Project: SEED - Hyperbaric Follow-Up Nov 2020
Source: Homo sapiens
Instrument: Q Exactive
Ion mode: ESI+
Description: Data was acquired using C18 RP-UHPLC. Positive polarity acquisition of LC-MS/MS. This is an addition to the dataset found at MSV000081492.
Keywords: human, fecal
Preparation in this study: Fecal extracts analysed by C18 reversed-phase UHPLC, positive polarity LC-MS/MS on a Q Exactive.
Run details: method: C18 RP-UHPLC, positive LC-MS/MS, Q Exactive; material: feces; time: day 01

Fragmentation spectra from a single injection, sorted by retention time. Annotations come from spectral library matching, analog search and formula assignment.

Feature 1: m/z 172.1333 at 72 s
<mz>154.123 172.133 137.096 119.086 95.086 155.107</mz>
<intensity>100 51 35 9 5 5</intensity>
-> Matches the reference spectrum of gabapentin. Formula C9H17NO2, ion [M+H]+, structure C(C(=O)O)C1(CN)CCCCC1. Belongs to Carboxylic acids and derivatives.
Annotated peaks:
  95.086 = C7H11+ loss of C2H7NO2
  119.086 = C9H11+ loss of 2 H2O + NH3
  137.096 = C9H13O+ loss of H2O + NH3
  154.123 = C9H16NO+ loss of H2O
  155.107 = C9H15O2+ loss of NH3
  172.133 = precursor

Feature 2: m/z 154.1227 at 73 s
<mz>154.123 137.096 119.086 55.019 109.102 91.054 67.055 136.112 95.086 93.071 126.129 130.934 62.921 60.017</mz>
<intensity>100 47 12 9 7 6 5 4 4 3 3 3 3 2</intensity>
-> Composition C9H16NO+; not identified further. Estimated probability 1.00.
Annotated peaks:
  55.019 = C3H3O+ loss of C6H13N
  67.055 = C5H7+ loss of C4H9NO
  91.054 = C7H7+ loss of C2H9NO
  93.071 = C7H9+ loss of C2H7NO
  95.086 = C7H11+ loss of C2H5NO
  109.102 = C8H13+ loss of CH3NO
  119.086 = C9H11+ loss of H2O + NH3
  126.129 = C8H16N+ loss of CO
  136.112 = C9H14N+ loss of H2O
  137.096 = C9H13O+ loss of NH3
  154.123 = precursor

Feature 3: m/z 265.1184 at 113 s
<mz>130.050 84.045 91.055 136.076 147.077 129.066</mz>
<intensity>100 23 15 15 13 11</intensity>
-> Neutral formula C13H16N2O4 ([M+H]+); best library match Phenylacetylglutamine, SMILES C(CCC(=N)O)(N=C(O)Cc1ccccc1)C(=O)O. (Organic acids and derivatives > Carboxylic acids and derivatives).
Annotated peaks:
  84.045 = C4H6NO+ loss of C9H11NO3
  91.055 = C7H7+ benzyl/tropylium
  129.066 = C5H9N2O2+ loss of C8H8O2
  130.050 = C5H8NO3+ (*C(CCC(=N)O)C(=O)O)
  136.076 = C8H10NO+ (*N=C(O)Cc1ccccc1)
  147.077 = C5H11N2O3+ loss of C8H6O

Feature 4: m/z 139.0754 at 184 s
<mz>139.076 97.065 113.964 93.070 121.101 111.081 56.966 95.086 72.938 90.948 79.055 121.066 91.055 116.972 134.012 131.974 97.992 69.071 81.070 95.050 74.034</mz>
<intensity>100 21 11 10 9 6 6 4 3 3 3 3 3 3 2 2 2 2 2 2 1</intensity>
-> Composition C8H11O2+; not identified further. Estimated probability 1.00.
Annotated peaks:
  69.071 = C5H9+ loss of C3H2O2
  79.055 = C6H7+ loss of C2H4O2
  81.070 = C6H9+ loss of C2H2O2
  91.055 = C7H7+ loss of CH4O2
  93.070 = C7H9+ loss of CH2O2
  95.050 = C6H7O+ loss of C2H4O
  95.086 = C7H11+ loss of CO2
  97.065 = C6H9O+ loss of C2H2O
  111.081 = C7H11O+ loss of CO
  121.066 = C8H9O+ loss of H2O
  139.076 = precursor

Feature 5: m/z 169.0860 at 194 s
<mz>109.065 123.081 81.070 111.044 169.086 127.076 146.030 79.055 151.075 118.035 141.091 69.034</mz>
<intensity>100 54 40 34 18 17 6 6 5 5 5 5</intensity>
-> C9H13O3+; most likely C9H12O3 as [M+H]+. No structure assigned. Estimated probability 0.79.
Annotated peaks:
  69.034 = C4H5O+ loss of C5H8O2
  79.055 = C6H7+ loss of C3H6O3
  81.070 = C6H9+ loss of C3H4O3
  109.065 = C7H9O+ loss of C2H4O2
  111.044 = C6H7O2+ loss of C3H6O
  127.076 = C7H11O2+ loss of C2H2O
  141.091 = C8H13O2+ loss of CO
  151.075 = C9H11O2+ loss of H2O
  169.086 = precursor
Chance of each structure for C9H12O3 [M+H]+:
  3-methyl-2-(3-oxobutyl)-2H-furan-5-one, CC(=O)CCC1OC(=O)C=C1C 0.24
  CC(=O)CCC1=C(C)COC1=O (in silico) 0.08
  3,5-dimethyl-5-(2-oxopropyl)furan-2-one, CC(=O)CC1(C)C=C(C)C(=O)O1 0.05
  2-(3-oxobutyl)cyclopentane-1,3-dione, CC(=O)CCC1C(=O)CCC1=O 0.03
  other 0.60
